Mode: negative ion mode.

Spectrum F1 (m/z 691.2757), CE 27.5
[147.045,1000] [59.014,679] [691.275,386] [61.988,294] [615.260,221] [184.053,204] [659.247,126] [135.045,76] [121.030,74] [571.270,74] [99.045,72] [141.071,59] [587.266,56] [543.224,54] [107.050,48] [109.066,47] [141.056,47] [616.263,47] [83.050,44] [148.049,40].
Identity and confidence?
Ion formula C38H43O12-; adduct and structure open. Estimated probability 0.98.
Assigned peaks: 691.275 precursor; 615.260 C36H39O9-; 587.266 C35H39O8-; 571.270 C35H39O7-; 543.224 C29H35O10-; 184.053 C12H8O2-•; 147.045 C9H7O2-; 141.071 C11H9-; 141.056 C7H9O3-; 135.045 C8H7O2-; 121.030 C7H5O2-; 109.066 C7H9O-; 107.050 C7H7O-; 99.045 C5H7O2-; 83.050 C5H7O-; 59.014 C2H3O2-

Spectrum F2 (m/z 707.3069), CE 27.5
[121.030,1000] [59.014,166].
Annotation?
Ion formula C39H47O12-; adduct and structure open. Class: Prenol lipids. Estimated probability 0.96.
Assigned peaks: 121.030 C7H5O2-; 59.014 C2H3O2-

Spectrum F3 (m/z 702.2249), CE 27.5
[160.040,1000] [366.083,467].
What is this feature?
No confident match or formula.

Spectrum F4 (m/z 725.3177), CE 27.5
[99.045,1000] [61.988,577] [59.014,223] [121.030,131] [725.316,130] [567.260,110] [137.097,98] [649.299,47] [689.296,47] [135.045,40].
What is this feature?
Ion formula C39H49O13-; adduct and structure open. Estimated probability 0.94.
Assigned peaks: 725.316 precursor; 567.260 C32H39O9-; 137.097 C9H13O-; 135.045 C8H7O2-; 121.030 C7H5O2-; 99.045 C5H7O2-; 59.014 C2H3O2-

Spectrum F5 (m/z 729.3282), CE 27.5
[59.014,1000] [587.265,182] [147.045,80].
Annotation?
Not annotated.

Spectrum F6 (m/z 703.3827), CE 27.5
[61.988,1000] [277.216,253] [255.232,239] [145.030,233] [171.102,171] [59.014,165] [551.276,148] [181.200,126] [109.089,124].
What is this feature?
Not annotated.

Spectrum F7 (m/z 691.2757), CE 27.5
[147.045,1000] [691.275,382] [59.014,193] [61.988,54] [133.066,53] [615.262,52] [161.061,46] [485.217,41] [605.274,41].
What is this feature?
Ion C38H43O12-, likely [M-H]- of C38H44O12; structure open. Class: Prenol lipids. Estimated probability 0.99.
Assigned peaks: 691.275 precursor; 615.262 C36H39O9-; 161.061 C10H9O2-; 147.045 C9H7O2-; 133.066 C9H9O-; 59.014 C2H3O2-

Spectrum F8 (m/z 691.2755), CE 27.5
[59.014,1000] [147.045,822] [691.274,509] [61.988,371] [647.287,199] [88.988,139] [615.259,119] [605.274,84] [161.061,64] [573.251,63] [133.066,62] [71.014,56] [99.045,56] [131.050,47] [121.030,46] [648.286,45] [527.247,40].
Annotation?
Ion formula C38H43O12-; adduct and structure open. Class: Prenol lipids. Estimated probability 1.00.
Assigned peaks: 691.274 precursor; 647.287 C37H43O10-; 573.251 C34H37O8-; 527.247 C33H35O6-; 161.061 C10H9O2-; 147.045 C9H7O2-; 133.066 C9H9O-; 131.050 C9H7O-; 121.030 C7H5O2-; 99.045 C5H7O2-; 88.988 C2HO4-; 71.014 C3H3O2-; 59.014 C2H3O2-

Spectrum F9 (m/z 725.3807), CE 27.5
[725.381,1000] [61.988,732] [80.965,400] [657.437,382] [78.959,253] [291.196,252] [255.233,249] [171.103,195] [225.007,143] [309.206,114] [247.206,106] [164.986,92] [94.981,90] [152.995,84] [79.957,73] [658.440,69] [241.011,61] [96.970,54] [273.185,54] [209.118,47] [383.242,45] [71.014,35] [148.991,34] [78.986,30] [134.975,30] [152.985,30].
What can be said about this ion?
No annotation.

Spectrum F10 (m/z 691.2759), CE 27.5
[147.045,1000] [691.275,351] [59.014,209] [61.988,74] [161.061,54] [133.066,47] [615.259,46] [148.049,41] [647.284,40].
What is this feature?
Ion C38H43O12-, likely [M-H]- of C38H44O12; structure open. Class: Prenol lipids. Estimated probability 0.99.
Assigned peaks: 691.275 precursor; 161.061 C10H9O2-; 147.045 C9H7O2-; 133.066 C9H9O-; 59.014 C2H3O2-

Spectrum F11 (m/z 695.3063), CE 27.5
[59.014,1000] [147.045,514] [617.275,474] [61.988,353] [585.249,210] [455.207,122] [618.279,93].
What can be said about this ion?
Ion formula C38H47O12-; adduct and structure open. Estimated probability 0.94.
Assigned peaks: 617.275 C36H41O9-; 585.249 C35H37O8-; 147.045 C9H7O2-; 59.014 C2H3O2-

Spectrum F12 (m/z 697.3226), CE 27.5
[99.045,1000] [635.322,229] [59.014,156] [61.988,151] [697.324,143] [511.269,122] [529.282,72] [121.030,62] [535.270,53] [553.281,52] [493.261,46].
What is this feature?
Ion formula C38H49O12-; adduct and structure open. Estimated probability 0.99.
Assigned peaks: 697.324 precursor; 635.322 C37H47O9-; 553.281 C32H41O8-; 529.282 C30H41O8-; 493.261 C30H37O6-; 121.030 C7H5O2-; 99.045 C5H7O2-; 59.014 C2H3O2-

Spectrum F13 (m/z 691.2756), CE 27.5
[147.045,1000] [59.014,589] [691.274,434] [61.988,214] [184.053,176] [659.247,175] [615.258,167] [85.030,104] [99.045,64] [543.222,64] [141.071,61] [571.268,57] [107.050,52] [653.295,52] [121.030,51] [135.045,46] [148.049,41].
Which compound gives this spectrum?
Ion formula C38H43O12-; adduct and structure open. Estimated probability 0.98.
Assigned peaks: 691.274 precursor; 184.053 C12H8O2-•; 147.045 C9H7O2-; 141.071 C11H9-; 135.045 C8H7O2-; 121.030 C7H5O2-; 107.050 C7H7O-; 99.045 C5H7O2-; 85.030 C4H5O2-; 59.014 C2H3O2-

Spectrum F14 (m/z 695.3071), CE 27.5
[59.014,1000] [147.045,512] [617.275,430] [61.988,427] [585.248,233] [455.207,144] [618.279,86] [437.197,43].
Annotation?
Ion formula C38H47O12-; adduct and structure open. Estimated probability 0.94.
Assigned peaks: 617.275 C36H41O9-; 437.197 C26H29O6-; 147.045 C9H7O2-; 59.014 C2H3O2-

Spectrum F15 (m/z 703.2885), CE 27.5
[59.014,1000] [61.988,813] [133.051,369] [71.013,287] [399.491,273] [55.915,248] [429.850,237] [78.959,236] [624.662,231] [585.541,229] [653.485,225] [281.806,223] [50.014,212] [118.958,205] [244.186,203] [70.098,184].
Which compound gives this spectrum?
No annotation.

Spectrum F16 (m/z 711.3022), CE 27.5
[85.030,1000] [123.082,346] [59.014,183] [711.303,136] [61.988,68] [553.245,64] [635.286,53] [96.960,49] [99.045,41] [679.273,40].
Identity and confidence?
Ion C38H47O13-, likely [M-H]- of C38H48O13; structure open. Estimated probability 0.98.
Assigned peaks: 711.303 precursor; 635.286 C36H43O10-; 553.245 C31H37O9-; 123.082 C8H11O-; 99.045 C5H7O2-; 85.030 C4H5O2-; 59.014 C2H3O2-

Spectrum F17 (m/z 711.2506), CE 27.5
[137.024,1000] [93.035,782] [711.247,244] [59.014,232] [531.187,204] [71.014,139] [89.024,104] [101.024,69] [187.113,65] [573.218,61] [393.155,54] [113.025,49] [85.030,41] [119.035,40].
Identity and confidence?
Ion C33H43O17-, likely [M-H]- of C33H44O17; structure open. Estimated probability 0.99.
Assigned peaks: 711.247 precursor; 531.187 C27H31O11-; 187.113 C13H15O-; 137.024 C7H5O3-; 119.035 C4H7O4-; 113.025 C5H5O3-; 101.024 C4H5O3-; 93.035 C6H5O-; 89.024 C3H5O3-; 85.030 C4H5O2-; 71.014 C3H3O2-; 59.014 C2H3O2-

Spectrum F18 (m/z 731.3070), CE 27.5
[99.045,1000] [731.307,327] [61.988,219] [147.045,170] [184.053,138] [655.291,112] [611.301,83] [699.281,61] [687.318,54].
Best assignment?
No confident match or formula.

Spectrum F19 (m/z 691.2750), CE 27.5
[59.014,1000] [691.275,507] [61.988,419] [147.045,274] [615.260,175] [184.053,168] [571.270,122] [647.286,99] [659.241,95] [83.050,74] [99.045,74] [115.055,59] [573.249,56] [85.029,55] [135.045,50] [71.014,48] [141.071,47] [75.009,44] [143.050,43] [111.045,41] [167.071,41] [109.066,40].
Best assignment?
Ion formula C38H43O12-; adduct and structure open. Estimated probability 0.98.
Assigned peaks: 691.275 precursor; 647.286 C37H43O10-; 615.260 C36H39O9-; 571.270 C35H39O7-; 184.053 C12H8O2-•; 167.071 C9H11O3-; 147.045 C9H7O2-; 143.050 C10H7O-; 141.071 C11H9-; 135.045 C8H7O2-; 115.055 C9H7-; 111.045 C6H7O2-; 109.066 C7H9O-; 99.045 C5H7O2-; 85.029 C4H5O2-; 83.050 C5H7O-; 75.009 C2H3O3-; 71.014 C3H3O2-; 59.014 C2H3O2-

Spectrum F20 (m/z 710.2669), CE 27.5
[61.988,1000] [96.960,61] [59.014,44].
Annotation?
Unknown.

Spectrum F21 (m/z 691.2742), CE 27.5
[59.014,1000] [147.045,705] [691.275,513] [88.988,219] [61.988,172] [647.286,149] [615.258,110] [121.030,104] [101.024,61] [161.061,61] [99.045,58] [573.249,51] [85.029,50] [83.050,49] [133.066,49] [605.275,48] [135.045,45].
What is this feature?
Ion formula C38H43O12-; adduct and structure open. Estimated probability 0.98.
Assigned peaks: 691.275 precursor; 647.286 C37H43O10-; 605.275 C35H41O9-; 573.249 C34H37O8-; 161.061 C10H9O2-; 147.045 C9H7O2-; 135.045 C8H7O2-; 133.066 C9H9O-; 121.030 C7H5O2-; 101.024 C4H5O3-; 99.045 C5H7O2-; 88.988 C2HO4-; 85.029 C4H5O2-; 83.050 C5H7O-; 59.014 C2H3O2-

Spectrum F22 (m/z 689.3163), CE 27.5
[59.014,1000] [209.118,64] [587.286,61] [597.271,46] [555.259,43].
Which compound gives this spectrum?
No confident match or formula.

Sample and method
Organism listed for the study: Melia azedarach
Acquired on: Q Exactive
Title: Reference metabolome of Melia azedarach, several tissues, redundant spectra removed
